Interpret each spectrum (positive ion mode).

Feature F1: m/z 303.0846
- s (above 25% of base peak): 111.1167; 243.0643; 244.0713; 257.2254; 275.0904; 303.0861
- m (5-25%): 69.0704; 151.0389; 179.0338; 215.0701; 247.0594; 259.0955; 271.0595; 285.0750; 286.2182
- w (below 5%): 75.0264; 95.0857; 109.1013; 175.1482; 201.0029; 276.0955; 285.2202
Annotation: Likely formula C16H14O6 ([M+H]+, ion C16H15O6+). Confidence 0.86. Eluted at 516 s.
Annotated peaks: m/z 303.0861 C16H15O6+ (precursor); m/z 285.0750 C16H13O5+; m/z 275.0904 C15H15O5+; m/z 271.0595 C15H11O5+; m/z 259.0955 C15H15O4+; m/z 247.0594 C13H11O5+; m/z 243.0643 C14H11O4+; m/z 215.0701 C13H11O3+; m/z 179.0338 C9H7O4+; m/z 151.0389 C8H7O3+; m/z 69.0704 C5H9+

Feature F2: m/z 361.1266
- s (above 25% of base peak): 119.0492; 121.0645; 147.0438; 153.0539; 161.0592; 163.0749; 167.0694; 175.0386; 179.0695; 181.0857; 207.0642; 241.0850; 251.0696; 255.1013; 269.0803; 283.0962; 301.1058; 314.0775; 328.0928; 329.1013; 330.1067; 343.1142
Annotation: The ion is C19H21O7+. Confidence 1.00. Eluted at 489 s.
Annotated peaks: m/z 329.1013 C18H17O6+; m/z 328.0928 C18H16O6+•; m/z 314.0775 C17H14O6+•; m/z 301.1058 C17H17O5+; m/z 283.0962 C17H15O4+; m/z 269.0803 C16H13O4+; m/z 255.1013 C16H15O3+; m/z 251.0696 C16H11O3+; m/z 241.0850 C15H13O3+; m/z 207.0642 C11H11O4+; m/z 181.0857 C10H13O3+; m/z 179.0695 C10H11O3+; m/z 175.0386 C10H7O3+; m/z 167.0694 C9H11O3+; m/z 163.0749 C10H11O2+; m/z 161.0592 C10H9O2+; m/z 153.0539 C8H9O3+; m/z 147.0438 C9H7O2+; m/z 121.0645 C8H9O+; m/z 119.0492 C8H7O+

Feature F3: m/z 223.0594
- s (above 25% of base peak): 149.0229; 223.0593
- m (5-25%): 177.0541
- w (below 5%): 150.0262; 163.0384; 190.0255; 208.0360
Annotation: Likely formula C11H10O5 ([M+H]+, ion C11H11O5+). Confidence 0.94. Eluted at 474 s.
Candidates for C11H10O5 [M+H]+, with the chance of each: 0.05 ethyl 2-(1,3-benzodioxol-5-yl)-2-oxoacetate, CCOC(=O)C(=O)c1ccc2c(c1)OCO2; 0.04 2-(2-oxopropoxycarbonyl)benzoic acid, CC(=O)COC(=O)c1ccccc1C(=O)O; 0.03 2-(oxiran-2-ylmethoxycarbonyl)benzoic acid, O=C(O)c1ccccc1C(=O)OCC1CO1; 0.88 none of these
Annotated peaks: m/z 223.0593 C11H11O5+ (precursor); m/z 177.0541 C10H9O3+; m/z 149.0229 C8H5O3+

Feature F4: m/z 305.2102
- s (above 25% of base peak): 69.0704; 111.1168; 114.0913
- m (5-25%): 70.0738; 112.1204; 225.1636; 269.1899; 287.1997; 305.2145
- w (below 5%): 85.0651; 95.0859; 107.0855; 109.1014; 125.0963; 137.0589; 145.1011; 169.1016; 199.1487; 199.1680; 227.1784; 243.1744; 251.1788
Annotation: Likely formula C19H28O3 ([M+H]+, ion C19H29O3+). Confidence 0.93. Eluted at 478 s.
Annotated peaks: m/z 305.2145 C19H29O3+ (precursor); m/z 287.1997 C19H27O2+; m/z 269.1899 C19H25O+; m/z 225.1636 C17H21+; m/z 199.1487 C15H19+; m/z 145.1011 C11H13+; m/z 111.1168 C8H15+; m/z 107.0855 C8H11+; m/z 69.0704 C5H9+

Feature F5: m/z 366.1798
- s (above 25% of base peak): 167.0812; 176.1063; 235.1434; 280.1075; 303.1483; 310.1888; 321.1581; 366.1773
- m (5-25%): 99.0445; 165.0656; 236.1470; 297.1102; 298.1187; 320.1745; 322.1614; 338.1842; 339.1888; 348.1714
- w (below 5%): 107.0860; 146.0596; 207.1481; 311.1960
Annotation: [M+H]+ of Brevianamide A (C21H23N3O3); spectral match. CC1(C)C2CC34CCCN3C(=O)C2(CC12Nc1ccccc1C2=O)NC4=O. Eluted at 489 s.
Annotated peaks: m/z 366.1773 C21H24N3O3+ (precursor); m/z 348.1714 C21H22N3O2+; m/z 338.1842 C20H24N3O2+; m/z 321.1581 C20H21N2O2+; m/z 320.1745 C20H22N3O+; m/z 303.1483 C20H19N2O+; m/z 298.1187 C16H16N3O3+; m/z 280.1075 C16H14N3O2+; m/z 235.1434 C13H19N2O2+; m/z 207.1481 C12H19N2O+; m/z 176.1063 C11H14NO+; m/z 167.0812 C8H11N2O2+; m/z 165.0656 C8H9N2O2+; m/z 146.0596 C9H8NO+

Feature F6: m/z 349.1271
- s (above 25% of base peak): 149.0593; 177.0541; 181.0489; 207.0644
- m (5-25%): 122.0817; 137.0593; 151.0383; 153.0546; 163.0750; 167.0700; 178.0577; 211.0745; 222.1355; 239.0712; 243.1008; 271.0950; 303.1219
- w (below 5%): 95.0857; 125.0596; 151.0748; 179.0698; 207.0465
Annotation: The ion is C18H21O7+. Confidence 1.00. Eluted at 472 s.
Annotated peaks: m/z 303.1219 C17H19O5+; m/z 271.0950 C16H15O4+; m/z 243.1008 C15H15O3+; m/z 239.0712 C15H11O3+; m/z 211.0745 C14H11O2+; m/z 207.0644 C11H11O4+; m/z 181.0489 C9H9O4+; m/z 177.0541 C10H9O3+; m/z 167.0700 C9H11O3+; m/z 163.0750 C10H11O2+; m/z 153.0546 C8H9O3+; m/z 151.0748 C9H11O2+; m/z 151.0383 C8H7O3+; m/z 149.0593 C9H9O2+; m/z 137.0593 C8H9O2+; m/z 125.0596 C7H9O2+; m/z 95.0857 C7H11+

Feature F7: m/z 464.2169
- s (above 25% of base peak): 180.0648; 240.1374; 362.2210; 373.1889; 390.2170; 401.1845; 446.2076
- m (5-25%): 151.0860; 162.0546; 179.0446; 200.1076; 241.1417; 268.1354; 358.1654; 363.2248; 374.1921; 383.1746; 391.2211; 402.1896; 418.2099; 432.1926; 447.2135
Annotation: Likely formula C26H29N3O5 ([M+H]+, ion C26H30N3O5+). Confidence 0.98. Eluted at 503 s.
Annotated peaks: m/z 446.2076 C26H28N3O4+; m/z 432.1926 C25H26N3O4+; m/z 418.2099 C25H28N3O3+; m/z 401.1845 C25H25N2O3+; m/z 390.2170 C24H28N3O2+; m/z 383.1746 C25H23N2O2+; m/z 373.1889 C24H25N2O2+; m/z 362.2210 C23H28N3O+; m/z 358.1654 C20H24NO5+; m/z 240.1374 C16H18NO+; m/z 200.1076 C13H14NO+; m/z 180.0648 C9H10NO3+; m/z 179.0446 C8H7N2O3+; m/z 162.0546 C9H8NO2+; m/z 151.0860 C8H11N2O+

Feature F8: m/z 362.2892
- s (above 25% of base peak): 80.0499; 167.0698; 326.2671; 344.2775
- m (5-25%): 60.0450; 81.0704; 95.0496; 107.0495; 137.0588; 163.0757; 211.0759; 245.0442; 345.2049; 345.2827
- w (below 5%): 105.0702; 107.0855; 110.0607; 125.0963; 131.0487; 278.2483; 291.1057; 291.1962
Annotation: Likely formula C19H39NO5 ([M+H]+, ion C19H40NO5+). Confidence 0.98. Eluted at 474 s.
Annotated peaks: m/z 344.2775 C19H38NO4+; m/z 326.2671 C19H36NO3+; m/z 278.2483 C18H32NO+; m/z 167.0698 C9H11O3+; m/z 163.0757 C10H11O2+; m/z 137.0588 C8H9O2+; m/z 131.0487 C9H7O+; m/z 125.0963 C8H13O+; m/z 110.0607 C6H8NO+; m/z 107.0855 C8H11+; m/z 107.0495 C7H7O+; m/z 105.0702 C8H9+; m/z 95.0496 C6H7O+; m/z 81.0704 C6H9+; m/z 80.0499 C5H6N+; m/z 60.0450 C2H6NO+

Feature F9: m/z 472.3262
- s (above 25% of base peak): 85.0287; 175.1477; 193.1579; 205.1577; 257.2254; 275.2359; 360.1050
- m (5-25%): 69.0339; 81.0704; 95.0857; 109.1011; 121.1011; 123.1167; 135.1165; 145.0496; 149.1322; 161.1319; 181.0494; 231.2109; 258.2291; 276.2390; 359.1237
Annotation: Likely formula C25H42O7 ([M+NH4]+, ion C25H46NO7+). Confidence 0.95. Eluted at 499 s.
Annotated peaks: m/z 275.2359 C19H31O+; m/z 257.2254 C19H29+; m/z 231.2109 C17H27+; m/z 205.1577 C14H21O+; m/z 193.1579 C13H21O+; m/z 181.0494 C9H9O4+; m/z 175.1477 C13H19+; m/z 161.1319 C12H17+; m/z 149.1322 C11H17+; m/z 145.0496 C6H9O4+; m/z 135.1165 C10H15+; m/z 123.1167 C9H15+; m/z 121.1011 C9H13+; m/z 109.1011 C8H13+; m/z 95.0857 C7H11+; m/z 85.0287 C4H5O2+; m/z 81.0704 C6H9+; m/z 69.0339 C4H5O+

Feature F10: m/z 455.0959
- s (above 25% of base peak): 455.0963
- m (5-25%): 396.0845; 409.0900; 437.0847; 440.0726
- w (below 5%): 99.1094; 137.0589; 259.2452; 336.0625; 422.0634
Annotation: The ion is C23H19O10+. Confidence 0.97. Eluted at 485 s.
Annotated peaks: m/z 455.0963 C23H19O10+ (precursor); m/z 440.0726 C22H16O10+•; m/z 437.0847 C23H17O9+; m/z 422.0634 C22H14O9+•; m/z 409.0900 C22H17O8+; m/z 396.0845 C21H16O8+•; m/z 336.0625 C19H12O6+•; m/z 137.0589 C8H9O2+

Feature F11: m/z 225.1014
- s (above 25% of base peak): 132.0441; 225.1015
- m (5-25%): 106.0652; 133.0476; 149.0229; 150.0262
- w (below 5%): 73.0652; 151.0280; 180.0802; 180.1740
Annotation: The ion is C14H13N2O+. Confidence 0.99. Eluted at 505 s.
Annotated peaks: m/z 225.1015 C14H13N2O+ (precursor); m/z 132.0441 C8H6NO+; m/z 106.0652 C7H8N+

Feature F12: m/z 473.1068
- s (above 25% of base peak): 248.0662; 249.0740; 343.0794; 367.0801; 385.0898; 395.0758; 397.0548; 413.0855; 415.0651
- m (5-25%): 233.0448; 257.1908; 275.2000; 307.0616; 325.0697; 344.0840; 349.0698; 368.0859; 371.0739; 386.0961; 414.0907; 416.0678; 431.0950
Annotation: Likely formula C23H20O11 ([M+H]+, ion C23H21O11+). Confidence 0.95. Eluted at 478 s.
Annotated peaks: m/z 431.0950 C21H19O10+; m/z 415.0651 C20H15O10+; m/z 413.0855 C21H17O9+; m/z 397.0548 C20H13O9+; m/z 395.0758 C21H15O8+; m/z 385.0898 C20H17O8+; m/z 371.0739 C19H15O8+; m/z 367.0801 C20H15O7+; m/z 349.0698 C20H13O6+; m/z 343.0794 C18H15O7+; m/z 325.0697 C18H13O6+; m/z 233.0448 C12H9O5+

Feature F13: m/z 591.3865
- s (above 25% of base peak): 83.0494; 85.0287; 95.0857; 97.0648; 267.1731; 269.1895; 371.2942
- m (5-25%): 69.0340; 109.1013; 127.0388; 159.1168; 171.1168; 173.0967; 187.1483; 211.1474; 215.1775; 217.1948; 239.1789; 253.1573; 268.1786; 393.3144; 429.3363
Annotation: The ion is C34H55O8+. Likely class: Steroids and steroid derivatives. Confidence 0.99. Eluted at 516 s.
Annotated peaks: m/z 429.3363 C28H45O3+; m/z 393.3144 C28H41O+; m/z 371.2942 C25H39O2+; m/z 269.1895 C19H25O+; m/z 267.1731 C19H23O+; m/z 253.1573 C18H21O+; m/z 239.1789 C18H23+; m/z 217.1948 C16H25+; m/z 211.1474 C16H19+; m/z 187.1483 C14H19+; m/z 173.0967 C12H13O+; m/z 171.1168 C13H15+; m/z 159.1168 C12H15+; m/z 127.0388 C6H7O3+; m/z 109.1013 C8H13+; m/z 97.0648 C6H9O+; m/z 95.0857 C7H11+; m/z 85.0287 C4H5O2+; m/z 83.0494 C5H7O+; m/z 69.0340 C4H5O+

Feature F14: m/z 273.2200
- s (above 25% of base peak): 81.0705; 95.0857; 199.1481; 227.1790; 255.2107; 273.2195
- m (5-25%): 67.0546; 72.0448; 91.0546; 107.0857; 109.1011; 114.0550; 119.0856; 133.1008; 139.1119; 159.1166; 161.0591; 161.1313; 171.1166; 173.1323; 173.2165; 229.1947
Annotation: The ion is C19H29O+. Confidence 1.00. Eluted at 481 s.
Annotated peaks: m/z 273.2195 C19H29O+ (precursor); m/z 255.2107 C19H27+; m/z 229.1947 C17H25+; m/z 227.1790 C17H23+; m/z 199.1481 C15H19+; m/z 173.1323 C13H17+; m/z 171.1166 C13H15+; m/z 159.1166 C12H15+; m/z 139.1119 C9H15O+; m/z 133.1008 C10H13+; m/z 119.0856 C9H11+; m/z 109.1011 C8H13+; m/z 107.0857 C8H11+; m/z 95.0857 C7H11+; m/z 91.0546 C7H7+; m/z 81.0705 C6H9+; m/z 67.0546 C5H7+

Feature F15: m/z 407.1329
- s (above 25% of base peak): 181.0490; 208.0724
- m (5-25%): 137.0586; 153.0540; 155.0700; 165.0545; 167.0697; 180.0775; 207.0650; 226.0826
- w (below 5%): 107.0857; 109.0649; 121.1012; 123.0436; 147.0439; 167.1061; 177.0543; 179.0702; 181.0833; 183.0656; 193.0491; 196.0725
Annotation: Likely formula C20H22O9 ([M+H]+, ion C20H23O9+). Confidence 0.95. Eluted at 489 s.
Candidates for C20H22O9 [M+H]+, with the chance of each: 0.13 COc1cc(C(=O)C(CO)Oc2c(OC)cc(C=O)cc2OC)cc(OC)c1O (in silico); 0.87 none of these
Annotated peaks: m/z 226.0826 C11H14O5+•; m/z 208.0724 C11H12O4+•; m/z 207.0650 C11H11O4+; m/z 193.0491 C10H9O4+; m/z 181.0490 C9H9O4+; m/z 180.0775 C10H12O3+•; m/z 179.0702 C10H11O3+; m/z 177.0543 C10H9O3+; m/z 167.0697 C9H11O3+; m/z 165.0545 C9H9O3+; m/z 155.0700 C8H11O3+; m/z 153.0540 C8H9O3+; m/z 137.0586 C8H9O2+; m/z 109.0649 C7H9O+; m/z 107.0857 C8H11+

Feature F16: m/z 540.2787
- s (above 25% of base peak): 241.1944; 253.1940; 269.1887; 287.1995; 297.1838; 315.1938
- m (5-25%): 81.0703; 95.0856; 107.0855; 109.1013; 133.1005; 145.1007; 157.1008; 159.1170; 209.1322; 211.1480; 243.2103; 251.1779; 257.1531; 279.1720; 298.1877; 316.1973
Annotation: Likely formula C27H38O10 ([M+NH4]+, ion C27H42NO10+). Confidence 0.94. Eluted at 501 s.
Annotated peaks: m/z 315.1938 C20H27O3+; m/z 297.1838 C20H25O2+; m/z 287.1995 C19H27O2+; m/z 269.1887 C19H25O+; m/z 257.1531 C17H21O2+; m/z 253.1940 C19H25+; m/z 251.1779 C19H23+; m/z 243.2103 C18H27+; m/z 241.1944 C18H25+; m/z 211.1480 C16H19+; m/z 209.1322 C16H17+; m/z 159.1170 C12H15+; m/z 157.1008 C12H13+; m/z 145.1007 C11H13+; m/z 133.1005 C10H13+; m/z 109.1013 C8H13+; m/z 107.0855 C8H11+; m/z 95.0856 C7H11+; m/z 81.0703 C6H9+

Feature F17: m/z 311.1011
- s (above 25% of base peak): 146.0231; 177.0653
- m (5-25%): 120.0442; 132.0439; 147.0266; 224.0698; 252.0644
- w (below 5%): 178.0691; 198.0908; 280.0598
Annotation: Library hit: Cyclopenol; C17H14N2O4; [M+H]+; C1(c2cccc(O)c2)OC12C(=O)Nc1ccccc1C(=O)N2C. Belongs to Organoheterocyclic compounds / Benzodiazepines. Eluted at 478 s.
Annotated peaks: m/z 280.0598 C16H10NO4+; m/z 252.0644 C15H10NO3+; m/z 224.0698 C14H10NO2+; m/z 198.0908 C13H12NO+; m/z 177.0653 C9H9N2O2+; m/z 132.0439 C8H6NO+; m/z 120.0442 C7H6NO+

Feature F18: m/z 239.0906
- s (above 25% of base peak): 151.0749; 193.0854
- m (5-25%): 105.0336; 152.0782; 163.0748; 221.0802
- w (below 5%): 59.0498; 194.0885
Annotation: Likely formula C12H14O5 ([M+H]+, ion C12H15O5+). Confidence 0.99. Eluted at 475 s.
Candidates for C12H14O5 [M+H]+, with the chance of each: 0.16 46-dimethylcurvulinic acid, CC(=O)c1c(O)c(C)c(O)c(C)c1CC(=O)O; 0.09 4-(3,4-dimethoxyphenyl)-2-oxobutanoic acid, COc1ccc(CCC(=O)C(=O)O)cc1OC; 0.04 6,7-dimethoxy-3,4-dihydro-1H-isochromene-1-carboxylic acid, COc1cc2c(cc1OC)C(C(=O)O)OCC2; 0.71 none of these
Annotated peaks: m/z 221.0802 C12H13O4+; m/z 193.0854 C11H13O3+; m/z 163.0748 C10H11O2+; m/z 151.0749 C9H11O2+; m/z 105.0336 C7H5O+; m/z 59.0498 C3H7O+

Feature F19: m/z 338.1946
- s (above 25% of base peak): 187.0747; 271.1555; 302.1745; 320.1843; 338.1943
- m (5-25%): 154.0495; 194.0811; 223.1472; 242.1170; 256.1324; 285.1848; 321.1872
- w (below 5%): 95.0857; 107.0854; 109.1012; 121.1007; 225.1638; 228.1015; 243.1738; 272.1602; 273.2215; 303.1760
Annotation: Likely formula C18H27NO5 ([M+H]+, ion C18H28NO5+). Confidence 0.82. Eluted at 486 s.
Annotated peaks: m/z 338.1943 C18H28NO5+ (precursor); m/z 320.1843 C18H26NO4+; m/z 302.1745 C18H24NO3+; m/z 271.1555 C17H21NO2+•; m/z 256.1324 C16H18NO2+; m/z 243.1738 C17H23O+; m/z 242.1170 C15H16NO2+; m/z 223.1472 C17H19+; m/z 194.0811 C10H12NO3+; m/z 154.0495 C7H8NO3+; m/z 109.1012 C8H13+; m/z 107.0854 C8H11+

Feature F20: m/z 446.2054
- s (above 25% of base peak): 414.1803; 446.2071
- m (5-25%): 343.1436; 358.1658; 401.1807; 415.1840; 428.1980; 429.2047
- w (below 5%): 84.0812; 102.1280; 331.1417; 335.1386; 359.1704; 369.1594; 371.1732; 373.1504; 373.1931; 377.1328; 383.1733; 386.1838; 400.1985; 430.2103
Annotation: Likely formula C26H27N3O4 ([M+H]+, ion C26H28N3O4+). Confidence 0.90. Eluted at 514 s.
Candidates for C26H27N3O4 [M+H]+, with the chance of each: 0.19 CC1(C)C=Cc2c(ccc3c2[N+]([O-])=C2C3=CC34NC(=O)C5(CCCN5C3=O)CC4C2(C)C)O1; 0.14 CC1(C)C=Cc2cc3c(cc2O1)[N+]([O-])=C1C3=CC23NC(=O)C4(CCCN4C2=O)CC3C1(C)C; 0.67 none of these
Annotated peaks: m/z 446.2071 C26H28N3O4+ (precursor); m/z 429.2047 C26H27N3O3+•; m/z 428.1980 C26H26N3O3+; m/z 414.1803 C25H24N3O3+; m/z 371.1732 C24H23N2O2+; m/z 358.1658 C23H22N2O2+•; m/z 343.1436 C22H19N2O2+; m/z 84.0812 C5H10N+

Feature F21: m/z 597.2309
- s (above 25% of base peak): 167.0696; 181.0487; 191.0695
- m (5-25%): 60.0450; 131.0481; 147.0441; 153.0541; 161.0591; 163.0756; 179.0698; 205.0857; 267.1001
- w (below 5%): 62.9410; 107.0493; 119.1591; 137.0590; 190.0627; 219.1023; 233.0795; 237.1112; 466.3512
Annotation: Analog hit: HDPP-syringaresinol | COc1cc(C(=O)C(CO)Oc2c(OC)cc(C3OCC4C(c5cc(OC)c(O)c(OC)c5)OCC34)cc2OC)cc(OC)c1O | [M+H]+ | delta -46.0055 | -CH2O2. Ion C32H37O11+, neutral C32H36O11. The link is tentative. Eluted at 493 s.
Annotated peaks: m/z 267.1001 C17H15O3+; m/z 233.0795 C13H13O4+; m/z 219.1023 C13H15O3+; m/z 205.0857 C12H13O3+; m/z 191.0695 C11H11O3+; m/z 181.0487 C9H9O4+; m/z 179.0698 C10H11O3+; m/z 167.0696 C9H11O3+; m/z 163.0756 C10H11O2+; m/z 161.0591 C10H9O2+; m/z 153.0541 C8H9O3+; m/z 137.0590 C8H9O2+; m/z 131.0481 C9H7O+; m/z 107.0493 C7H7O+

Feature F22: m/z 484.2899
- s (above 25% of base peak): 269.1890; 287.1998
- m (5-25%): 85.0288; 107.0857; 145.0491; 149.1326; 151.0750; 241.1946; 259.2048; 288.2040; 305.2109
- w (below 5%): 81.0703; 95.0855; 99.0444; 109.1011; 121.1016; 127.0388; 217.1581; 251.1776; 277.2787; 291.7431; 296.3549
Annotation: Likely formula C25H38O8 ([M+NH4]+, ion C25H42NO8+). Confidence 0.93. Eluted at 503 s.
Annotated peaks: m/z 305.2109 C19H29O3+; m/z 287.1998 C19H27O2+; m/z 259.2048 C18H27O+; m/z 241.1946 C18H25+; m/z 151.0750 C9H11O2+; m/z 149.1326 C11H17+; m/z 145.0491 C6H9O4+; m/z 127.0388 C6H7O3+; m/z 109.1011 C8H13+; m/z 107.0857 C8H11+; m/z 95.0855 C7H11+; m/z 85.0288 C4H5O2+; m/z 81.0703 C6H9+

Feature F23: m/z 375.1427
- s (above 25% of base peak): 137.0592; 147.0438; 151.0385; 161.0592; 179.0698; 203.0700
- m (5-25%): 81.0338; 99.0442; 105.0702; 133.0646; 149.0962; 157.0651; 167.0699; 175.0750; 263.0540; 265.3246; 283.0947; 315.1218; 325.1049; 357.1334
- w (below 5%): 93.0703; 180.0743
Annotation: The ion is C20H23O7+. Confidence 1.00. Eluted at 484 s.
Annotated peaks: m/z 357.1334 C20H21O6+; m/z 325.1049 C19H17O5+; m/z 315.1218 C18H19O5+; m/z 283.0947 C17H15O4+; m/z 263.0540 C13H11O6+; m/z 203.0700 C12H11O3+; m/z 179.0698 C10H11O3+; m/z 175.0750 C11H11O2+; m/z 167.0699 C9H11O3+; m/z 161.0592 C10H9O2+; m/z 157.0651 C11H9O+; m/z 151.0385 C8H7O3+; m/z 149.0962 C10H13O+; m/z 147.0438 C9H7O2+; m/z 137.0592 C8H9O2+; m/z 133.0646 C9H9O+; m/z 105.0702 C8H9+; m/z 99.0442 C5H7O2+; m/z 93.0703 C7H9+; m/z 81.0338 C5H5O+

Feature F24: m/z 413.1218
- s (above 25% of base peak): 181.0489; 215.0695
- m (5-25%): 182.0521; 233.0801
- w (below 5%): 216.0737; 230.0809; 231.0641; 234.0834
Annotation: Likely formula C22H20O8 ([M+H]+, ion C22H21O8+). Confidence 0.99. Eluted at 516 s.
Candidates for C22H20O8 [M+H]+, with the chance of each: 0.30 4'-hydroxy-3'-methoxy-(S)-mitorubrin, CC=CC1=CC2=CC(=O)C(C)(OC(=O)c3c(C)cc(O)c(O)c3OC)C(=O)C2=CO1; 0.05 6'-hydroxy-3'-methoxy-mitorubrin, CC=CC1=CC2=CC(=O)C(C)(OC(=O)c3c(OC)cc(O)c(O)c3C)C(=O)C2=CO1; 0.65 none of these
Annotated peaks: m/z 233.0801 C13H13O4+; m/z 215.0695 C13H11O3+; m/z 181.0489 C9H9O4+

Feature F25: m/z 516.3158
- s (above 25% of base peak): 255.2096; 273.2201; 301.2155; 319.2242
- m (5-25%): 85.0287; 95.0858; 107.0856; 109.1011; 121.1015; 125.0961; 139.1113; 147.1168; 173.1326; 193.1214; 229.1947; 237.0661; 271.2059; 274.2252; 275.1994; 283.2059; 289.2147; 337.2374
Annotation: Likely formula C26H42O9 ([M+NH4]+, ion C26H46NO9+). Likely class: Prenol lipids. Confidence 0.98. Eluted at 486 s.
Annotated peaks: m/z 337.2374 C20H33O4+; m/z 289.2147 C19H29O2+; m/z 283.2059 C20H27O+; m/z 275.1994 C18H27O2+; m/z 273.2201 C19H29O+; m/z 271.2059 C19H27O+; m/z 255.2096 C19H27+; m/z 229.1947 C17H25+; m/z 193.1214 C12H17O2+; m/z 173.1326 C13H17+; m/z 147.1168 C11H15+; m/z 139.1113 C9H15O+; m/z 125.0961 C8H13O+; m/z 121.1015 C9H13+; m/z 109.1011 C8H13+; m/z 107.0856 C8H11+; m/z 95.0858 C7H11+; m/z 85.0287 C4H5O2+

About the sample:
The study covers: Bacteria, Fungi
Acquired on: Q Exactive Plus
Material: building material coupon swab
Setting: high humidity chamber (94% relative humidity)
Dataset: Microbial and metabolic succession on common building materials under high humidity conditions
Tags: metabolomics, built environment
MassIVE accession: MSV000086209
